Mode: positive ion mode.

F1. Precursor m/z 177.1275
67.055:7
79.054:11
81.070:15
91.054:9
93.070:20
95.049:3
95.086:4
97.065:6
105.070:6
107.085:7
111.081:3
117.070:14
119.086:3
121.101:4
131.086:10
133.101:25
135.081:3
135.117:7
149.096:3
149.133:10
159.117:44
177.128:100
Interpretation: Ion formula C12H17O+; adduct and structure open. Retention time: 4.5 min.
Fragment ions: 67.055: C5H7+; 79.054: C6H7+ (loss of C6H10O); 81.070: C6H9+ (loss of C6H8O); 91.054: C7H7+ (loss of C5H10O); 93.070: C7H9+ (loss of C5H8O); 95.049: C6H7O+ (loss of C6H10); 95.086: C7H11+ (loss of C5H6O); 97.065: C6H9O+ (loss of C6H8); 105.070: C8H9+ (loss of C4H8O); 107.085: C8H11+ (loss of C4H6O); 111.081: C7H11O+ (loss of C5H6); 117.070: C9H9+ (loss of C3H8O); 119.086: C9H11+ (loss of C3H6O); 121.101: C9H13+ (loss of C3H4O); 131.086: C10H11+ (loss of C2H6O); 133.101: C10H13+ (loss of C2H4O); 135.081: C9H11O+ (loss of C3H6); 135.117: C10H15+ (loss of C2H2O); 149.096: C10H13O+ (loss of C2H4); 149.133: C11H17+ (loss of CO); 159.117: C12H15+ (loss of H2O); 177.128: C12H17O+ (precursor)

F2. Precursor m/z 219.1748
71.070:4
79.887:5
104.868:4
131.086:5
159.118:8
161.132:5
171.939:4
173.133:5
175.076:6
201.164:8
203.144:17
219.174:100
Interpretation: Ion formula C15H23O+; adduct and structure open. Retention time: 4.1 min.
Fragment ions: 131.086: C10H11+ (loss of C5H12O); 161.132: C12H17+ (loss of C3H6O); 173.133: C13H17+ (loss of C2H6O); 201.164: C15H21+ (loss of H2O); 203.144: C14H19O+ (loss of CH4); 219.174: C15H23O+ (precursor)
Structure candidates for C15H22O [M+H]+, most likely first: Cedrenone, CC1=CC(=O)C23CC1C(C)(C)C2CCC3C: 0.20; CC1OC(C)(C)C2=C1CCC1=C2CCCC1: 0.07; something else: 0.73

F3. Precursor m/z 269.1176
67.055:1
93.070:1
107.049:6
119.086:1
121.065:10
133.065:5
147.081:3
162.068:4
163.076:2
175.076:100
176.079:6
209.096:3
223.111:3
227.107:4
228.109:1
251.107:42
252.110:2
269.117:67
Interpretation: Ion formula C17H17O3+; adduct and structure open. Retention time: 4.1 min.
Fragment ions: 107.049: C7H7O+; 121.065: C8H9O+; 133.065: C9H9O+; 175.076: C11H11O2+ (loss of C6H6O); 227.107: C15H15O2+ (loss of C2H2O); 251.107: C17H15O2+ (loss of H2O); 269.117: C17H17O3+ (precursor)

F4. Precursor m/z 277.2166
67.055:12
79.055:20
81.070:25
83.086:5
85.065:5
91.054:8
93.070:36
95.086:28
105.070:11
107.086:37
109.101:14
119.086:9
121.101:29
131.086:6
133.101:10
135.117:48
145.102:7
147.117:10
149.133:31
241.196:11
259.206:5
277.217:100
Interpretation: Ion formula C18H29O2+; adduct and structure open. Retention time: 3.8 min.
Fragment ions: 67.055: C5H7+; 79.055: C6H7+; 81.070: C6H9+; 83.086: C6H11+; 85.065: C5H9O+; 91.054: C7H7+; 93.070: C7H9+; 95.086: C7H11+; 105.070: C8H9+; 107.086: C8H11+; 109.101: C8H13+; 119.086: C9H11+; 121.101: C9H13+; 131.086: C10H11+; 133.101: C10H13+; 135.117: C10H15+; 145.102: C11H13+; 147.117: C11H15+; 149.133: C11H17+; 241.196: C18H25+ (loss of 2 H2O); 259.206: C18H27O+ (loss of H2O); 277.217: C18H29O2+ (precursor)

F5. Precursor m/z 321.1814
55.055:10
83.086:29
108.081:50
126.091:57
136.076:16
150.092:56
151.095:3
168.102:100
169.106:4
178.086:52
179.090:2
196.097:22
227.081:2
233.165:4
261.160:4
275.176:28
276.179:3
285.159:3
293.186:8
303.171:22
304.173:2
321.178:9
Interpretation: C17H25N2O4+; most likely C17H24N2O4 as [M+H]+. No structure assigned. Retention time: 3.7 min.
Fragment ions: 55.055: C4H7+; 83.086: C6H11+; 108.081: C7H10N+; 126.091: C7H12NO+; 136.076: C8H10NO+; 150.092: C9H12NO+; 168.102: C9H14NO2+; 178.086: C10H12NO2+; 196.097: C10H14NO3+; 275.176: C16H23N2O2+ (loss of CH2O2); 293.186: C16H25N2O3+ (loss of CO); 303.171: C17H23N2O3+ (loss of H2O); 321.178: C17H25N2O4+ (precursor)

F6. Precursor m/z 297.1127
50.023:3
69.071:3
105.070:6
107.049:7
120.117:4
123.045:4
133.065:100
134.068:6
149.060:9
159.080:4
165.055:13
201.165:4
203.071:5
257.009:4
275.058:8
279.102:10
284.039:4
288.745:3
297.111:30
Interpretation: Ion formula C18H17O4+; adduct and structure open. Retention time: 3.6 min.
Fragment ions: 105.070: C8H9+; 107.049: C7H7O+; 133.065: C9H9O+; 149.060: C9H9O2+; 159.080: C11H11O+; 165.055: C9H9O3+; 203.071: C12H11O3+ (loss of C6H6O); 279.102: C18H15O3+ (loss of H2O); 297.111: C18H17O4+ (precursor)

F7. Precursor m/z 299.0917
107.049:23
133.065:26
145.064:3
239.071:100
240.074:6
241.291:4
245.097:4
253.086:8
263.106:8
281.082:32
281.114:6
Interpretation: Ion formula C17H15O5+; adduct and structure open. Retention time: 4.2 min.
Fragment ions: 107.049: C7H7O+; 133.065: C9H9O+; 239.071: C15H11O3+ (loss of C2H4O2); 253.086: C16H13O3+ (loss of CH2O2); 281.082: C17H13O4+ (loss of H2O)

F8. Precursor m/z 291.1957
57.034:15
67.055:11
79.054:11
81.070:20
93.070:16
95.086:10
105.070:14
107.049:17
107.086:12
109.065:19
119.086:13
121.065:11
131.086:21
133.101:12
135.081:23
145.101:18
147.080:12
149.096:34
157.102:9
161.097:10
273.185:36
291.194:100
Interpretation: No annotation. Retention time: 3.8 min.

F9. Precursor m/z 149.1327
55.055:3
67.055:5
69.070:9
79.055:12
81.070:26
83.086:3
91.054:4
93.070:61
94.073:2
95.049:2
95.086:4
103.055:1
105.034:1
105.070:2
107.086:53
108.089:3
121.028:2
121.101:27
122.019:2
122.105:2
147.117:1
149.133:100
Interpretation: Ion formula C11H17+; adduct and structure open. Retention time: 4.4 min.
Fragment ions: 55.055: C4H7+ (loss of C7H10); 67.055: C5H7+ (loss of C6H10); 69.070: C5H9+ (loss of C6H8); 79.055: C6H7+ (loss of C5H10); 81.070: C6H9+ (loss of C5H8); 83.086: C6H11+ (loss of C5H6); 91.054: C7H7+ (loss of C4H10); 93.070: C7H9+ (loss of C4H8); 95.086: C7H11+ (loss of C4H6); 107.086: C8H11+ (loss of C3H6); 121.101: C9H13+ (loss of C2H4); 149.133: C11H17+ (precursor)

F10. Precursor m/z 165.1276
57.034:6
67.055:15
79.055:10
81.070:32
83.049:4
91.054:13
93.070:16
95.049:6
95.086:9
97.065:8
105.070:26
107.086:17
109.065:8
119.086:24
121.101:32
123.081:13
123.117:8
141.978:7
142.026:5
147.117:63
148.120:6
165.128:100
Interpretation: Ion formula C11H17O+; adduct and structure open. Class: Organooxygen compounds. Retention time: 4.0 min.
Fragment ions: 57.034: C3H5O+; 67.055: C5H7+ (loss of C6H10O); 79.055: C6H7+ (loss of C5H10O); 81.070: C6H9+ (loss of C5H8O); 83.049: C5H7O+ (loss of C6H10); 91.054: C7H7+ (loss of C4H10O); 93.070: C7H9+ (loss of C4H8O); 95.049: C6H7O+ (loss of C5H10); 95.086: C7H11+ (loss of C4H6O); 97.065: C6H9O+ (loss of C5H8); 105.070: C8H9+ (loss of C3H8O); 107.086: C8H11+ (loss of C3H6O); 109.065: C7H9O+ (loss of C4H8); 119.086: C9H11+ (loss of C2H6O); 121.101: C9H13+ (loss of C2H4O); 123.081: C8H11O+ (loss of C3H6); 123.117: C9H15+ (loss of C2H2O); 147.117: C11H15+ (loss of H2O); 165.128: C11H17O+ (precursor)

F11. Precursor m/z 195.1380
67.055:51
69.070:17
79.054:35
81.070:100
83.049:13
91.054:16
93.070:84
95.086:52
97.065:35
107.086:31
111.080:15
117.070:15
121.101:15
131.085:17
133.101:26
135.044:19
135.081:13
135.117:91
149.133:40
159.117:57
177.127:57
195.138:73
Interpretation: Ion formula C12H19O2+; adduct and structure open. Retention time: 4.5 min.
Fragment ions: 67.055: C5H7+; 69.070: C5H9+; 79.054: C6H7+; 81.070: C6H9+; 83.049: C5H7O+; 91.054: C7H7+; 93.070: C7H9+; 95.086: C7H11+; 97.065: C6H9O+ (loss of C6H10O); 107.086: C8H11+ (loss of C4H8O2); 111.080: C7H11O+ (loss of C5H8O); 117.070: C9H9+ (loss of C3H10O2); 121.101: C9H13+ (loss of C3H6O2); 131.085: C10H11+ (loss of C2H8O2); 133.101: C10H13+ (loss of C2H6O2); 135.081: C9H11O+ (loss of C3H8O); 135.117: C10H15+ (loss of C2H4O2); 149.133: C11H17+ (loss of CH2O2); 159.117: C12H15+ (loss of 2 H2O); 177.127: C12H17O+ (loss of H2O); 195.138: C12H19O2+ (precursor)

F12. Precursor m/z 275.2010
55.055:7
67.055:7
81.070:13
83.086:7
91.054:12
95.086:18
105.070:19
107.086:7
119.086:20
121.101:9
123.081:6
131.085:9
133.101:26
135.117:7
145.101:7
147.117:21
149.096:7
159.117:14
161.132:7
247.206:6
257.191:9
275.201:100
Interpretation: Ion formula C18H27O2+; adduct and structure open. Class: Fatty Acyls. Retention time: 4.5 min.
Fragment ions: 55.055: C4H7+; 67.055: C5H7+; 81.070: C6H9+; 83.086: C6H11+; 91.054: C7H7+; 95.086: C7H11+; 105.070: C8H9+; 107.086: C8H11+; 119.086: C9H11+; 121.101: C9H13+; 123.081: C8H11O+; 131.085: C10H11+; 133.101: C10H13+; 135.117: C10H15+; 145.101: C11H13+; 147.117: C11H15+; 149.096: C10H13O+; 159.117: C12H15+; 161.132: C12H17+; 247.206: C17H27O+ (loss of CO); 257.191: C18H25O+ (loss of H2O); 275.201: C18H27O2+ (precursor)

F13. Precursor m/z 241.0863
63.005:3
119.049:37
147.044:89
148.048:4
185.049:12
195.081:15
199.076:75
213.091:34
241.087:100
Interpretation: C15H13O3+; most likely C15H12O3 as [M+H]+. No structure assigned. Retention time: 3.6 min.
Fragment ions: 119.049: C8H7O+; 147.044: C9H7O2+ (loss of C6H6O); 195.081: C14H11O+ (loss of CH2O2); 199.076: C13H11O2+ (loss of C2H2O); 213.091: C14H13O2+ (loss of CO); 241.087: C15H13O3+ (precursor)
Structure candidates for C15H12O3 [M+H]+, most likely first: 2,3-bis(4-hydroxyphenyl)prop-2-enal, O=CC(=Cc1ccc(O)cc1)c1ccc(O)cc1: 0.06; 3,3-bis(4-hydroxyphenyl)prop-2-enal, O=CC=C(c1ccc(O)cc1)c1ccc(O)cc1: 0.03; 3-(4-hydroxyphenyl)-1H-isochromen-7-ol, Oc1ccc(C2=Cc3ccc(O)cc3CO2)cc1: 0.03; something else: 0.88

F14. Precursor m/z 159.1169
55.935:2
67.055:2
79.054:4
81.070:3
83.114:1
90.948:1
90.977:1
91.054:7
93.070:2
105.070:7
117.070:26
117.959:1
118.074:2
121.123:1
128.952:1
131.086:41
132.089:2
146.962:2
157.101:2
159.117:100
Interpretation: Ion formula C12H15+; adduct and structure open. Retention time: 4.5 min.
Fragment ions: 67.055: C5H7+ (loss of C7H8); 79.054: C6H7+ (loss of C6H8); 81.070: C6H9+ (loss of C6H6); 91.054: C7H7+ (loss of C5H8); 105.070: C8H9+ (loss of C4H6); 117.070: C9H9+ (loss of C3H6); 131.086: C10H11+ (loss of C2H4); 159.117: C12H15+ (precursor)

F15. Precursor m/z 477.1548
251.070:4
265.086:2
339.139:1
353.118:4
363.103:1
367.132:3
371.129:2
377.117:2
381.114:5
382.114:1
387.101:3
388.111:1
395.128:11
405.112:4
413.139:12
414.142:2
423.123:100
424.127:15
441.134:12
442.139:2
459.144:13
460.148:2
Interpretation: C27H25O8+; most likely C27H24O8 as [M+H]+. No structure assigned. Retention time: 3.6 min.
Fragment ions: 251.070: C16H11O3+; 395.128: C26H19O4+ (loss of CH6O4); 405.112: C27H17O4+ (loss of H8O4); 413.139: C26H21O5+ (loss of CH2O2 + H2O); 423.123: C27H19O5+ (loss of 3 H2O); 441.134: C27H21O6+ (loss of 2 H2O); 459.144: C27H23O7+ (loss of H2O)

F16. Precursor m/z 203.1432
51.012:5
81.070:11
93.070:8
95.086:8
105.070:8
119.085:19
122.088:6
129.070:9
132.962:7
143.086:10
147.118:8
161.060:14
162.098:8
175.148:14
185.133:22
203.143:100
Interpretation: Ion formula C14H19O+; adduct and structure open. Retention time: 3.9 min.
Fragment ions: 81.070: C6H9+; 93.070: C7H9+; 95.086: C7H11+; 105.070: C8H9+ (loss of C6H10O); 119.085: C9H11+ (loss of C5H8O); 129.070: C10H9+ (loss of C4H10O); 143.086: C11H11+ (loss of C3H8O); 147.118: C11H15+ (loss of C3H4O); 175.148: C13H19+ (loss of CO); 185.133: C14H17+ (loss of H2O); 203.143: C14H19O+ (precursor)

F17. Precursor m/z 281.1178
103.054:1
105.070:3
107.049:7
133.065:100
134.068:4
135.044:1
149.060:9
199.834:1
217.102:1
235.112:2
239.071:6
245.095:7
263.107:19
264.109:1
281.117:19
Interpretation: Ion formula C18H17O3+; adduct and structure open. Retention time: 4.2 min.
Fragment ions: 107.049: C7H7O+; 133.065: C9H9O+; 149.060: C9H9O2+; 239.071: C15H11O3+ (loss of C3H6); 245.095: C18H13O+ (loss of 2 H2O); 263.107: C18H15O2+ (loss of H2O); 281.117: C18H17O3+ (precursor)
Structure candidates for C18H18O4 [M+H-H2O]+, most likely first: Enterolactone, O=C1OCC(Cc2cccc(O)c2)C1Cc1cccc(O)c1: 0.30; something else: 0.70

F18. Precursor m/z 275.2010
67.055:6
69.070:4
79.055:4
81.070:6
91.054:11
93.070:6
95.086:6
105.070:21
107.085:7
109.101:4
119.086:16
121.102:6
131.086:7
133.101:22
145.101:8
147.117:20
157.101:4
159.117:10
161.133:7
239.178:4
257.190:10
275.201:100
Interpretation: Ion formula C18H27O2+; adduct and structure open. Class: Fatty Acyls. Retention time: 3.9 min.
Fragment ions: 67.055: C5H7+; 69.070: C5H9+; 79.055: C6H7+; 81.070: C6H9+; 91.054: C7H7+; 93.070: C7H9+; 95.086: C7H11+; 105.070: C8H9+; 107.085: C8H11+; 109.101: C8H13+; 119.086: C9H11+; 121.102: C9H13+; 131.086: C10H11+; 133.101: C10H13+; 145.101: C11H13+; 147.117: C11H15+; 157.101: C12H13+; 159.117: C12H15+; 161.133: C12H17+; 257.190: C18H25O+ (loss of H2O); 275.201: C18H27O2+ (precursor)

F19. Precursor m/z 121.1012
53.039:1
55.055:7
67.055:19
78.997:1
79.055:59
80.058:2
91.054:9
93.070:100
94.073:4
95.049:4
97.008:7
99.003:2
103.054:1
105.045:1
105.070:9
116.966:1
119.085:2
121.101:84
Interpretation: Ion formula C9H13+; adduct and structure open. Possibly formed in the source. Retention time: 3.7 min.
Fragment ions: 55.055: C4H7+ (loss of C5H6); 67.055: C5H7+ (loss of C4H6); 79.055: C6H7+ (loss of C3H6); 91.054: C7H7+ (loss of C2H6); 93.070: C7H9+ (loss of C2H4); 105.070: C8H9+ (loss of CH4); 121.101: C9H13+ (precursor)

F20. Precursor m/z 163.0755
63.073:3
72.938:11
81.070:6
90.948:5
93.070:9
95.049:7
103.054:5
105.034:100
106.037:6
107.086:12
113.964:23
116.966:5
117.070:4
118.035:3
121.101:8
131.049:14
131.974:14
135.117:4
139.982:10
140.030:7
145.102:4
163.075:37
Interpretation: C10H11O2+; most likely C10H10O2 as [M+H]+. No structure assigned. Retention time: 4.2 min.
Fragment ions: 81.070: C6H9+ (loss of C4H2O2); 93.070: C7H9+ (loss of C3H2O2); 95.049: C6H7O+ (loss of C4H4O); 103.054: C8H7+ (loss of C2H4O2); 105.034: C7H5O+ (loss of C3H6O); 107.086: C8H11+ (loss of C2O2); 117.070: C9H9+ (loss of CH2O2); 131.049: C9H7O+ (loss of CH4O); 163.075: C10H11O2+ (precursor)
Structure candidates for C10H10O2 [M+H]+, most likely first: Benzoylacetone, CC(=O)CC(=O)c1ccccc1: 0.36; Allyl benzoate, C=CCOC(=O)c1ccccc1: 0.17; cyclopropyl benzoate, O=C(OC1CC1)c1ccccc1: 0.11; something else: 0.36

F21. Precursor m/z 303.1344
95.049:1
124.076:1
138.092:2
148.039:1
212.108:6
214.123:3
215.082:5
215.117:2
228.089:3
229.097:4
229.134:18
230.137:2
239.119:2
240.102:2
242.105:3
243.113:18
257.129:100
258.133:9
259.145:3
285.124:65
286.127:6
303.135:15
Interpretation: C16H19N2O4+; most likely C16H18N2O4 as [M+H]+. No structure assigned. Retention time: 3.6 min.
Fragment ions: 212.108: C14H14NO+ (loss of C2H5NO3); 215.082: C12H11N2O2+ (loss of C4H8O2); 229.097: C13H13N2O2+ (loss of C3H6O2); 229.134: C14H17N2O+ (loss of C2H2O3); 243.113: C14H15N2O2+ (loss of C2H4O2); 257.129: C15H17N2O2+ (loss of CH2O2); 285.124: C16H17N2O3+ (loss of H2O); 303.135: C16H19N2O4+ (precursor)
Structure candidates for C16H18N2O4 [M+H]+, most likely first: C=CC1=C(C)C(=CC2=C(C)C(CCC(=O)O)C(=O)N2)NC1=O: 0.38; C=CC1=C(C)C(=O)NC1=CC1=C(C)C(CCC(=O)O)C(=O)N1: 0.35; something else: 0.27

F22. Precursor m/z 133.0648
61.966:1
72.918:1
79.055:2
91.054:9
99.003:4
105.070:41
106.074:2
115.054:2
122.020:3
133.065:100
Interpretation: Ion formula C9H9O+; adduct and structure open. Retention time: 3.5 min.
Fragment ions: 79.055: C6H7+ (loss of C3H2O); 91.054: C7H7+ (loss of C2H2O); 105.070: C8H9+ (loss of CO); 115.054: C9H7+ (loss of H2O); 133.065: C9H9O+ (precursor)

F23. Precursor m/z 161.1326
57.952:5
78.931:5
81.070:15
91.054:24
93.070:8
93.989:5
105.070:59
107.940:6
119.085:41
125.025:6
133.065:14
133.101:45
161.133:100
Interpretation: Ion formula C12H17+; adduct and structure open. Retention time: 4.4 min.
Fragment ions: 81.070: C6H9+ (loss of C6H8); 91.054: C7H7+ (loss of C5H10); 93.070: C7H9+ (loss of C5H8); 105.070: C8H9+ (loss of C4H8); 119.085: C9H11+ (loss of C3H6); 133.101: C10H13+ (loss of C2H4); 161.133: C12H17+ (precursor)

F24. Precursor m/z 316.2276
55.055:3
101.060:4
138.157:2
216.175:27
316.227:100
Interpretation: Ion formula C20H30NO2+; adduct and structure open. Retention time: 3.8 min.
Fragment ions: 55.055: C4H7+; 101.060: C5H9O2+; 216.175: C15H22N+; 316.227: C20H30NO2+ (precursor)

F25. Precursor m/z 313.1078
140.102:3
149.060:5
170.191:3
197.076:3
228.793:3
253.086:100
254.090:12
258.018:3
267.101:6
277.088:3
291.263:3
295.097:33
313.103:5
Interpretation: C18H17O5+; most likely C18H16O5 as [M+H]+. No structure assigned. Retention time: 4.4 min.
Fragment ions: 149.060: C9H9O2+; 253.086: C16H13O3+ (loss of C2H4O2); 267.101: C17H15O3+ (loss of CH2O2); 295.097: C18H15O4+ (loss of H2O)
Structure candidates for C18H16O5 [M+H]+, most likely first: Cc1c(CCC(=O)O)c(=O)oc2cc3oc4c(c3cc12)CCC4 (in silico): 0.14; 3-[6-(2-carboxyethyl)dibenzofuran-4-yl]propanoic acid, O=C(O)CCc1cccc2c1oc1c(CCC(=O)O)cccc12: 0.03; something else: 0.83

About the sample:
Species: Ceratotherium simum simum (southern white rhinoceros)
Acquired on: Q Exactive
Sample: setting: zoo; method: C18 reverse phase, positive ESI, Q Exactive; sex: female; health: healthy; extract: methanol-water (1:1); latitude and longitude as deposited: 32.88 N, 117.23 W; material: feces
Project: SD Zoo - Rhino fecal samples 2019
Keywords: Rhino, fecal
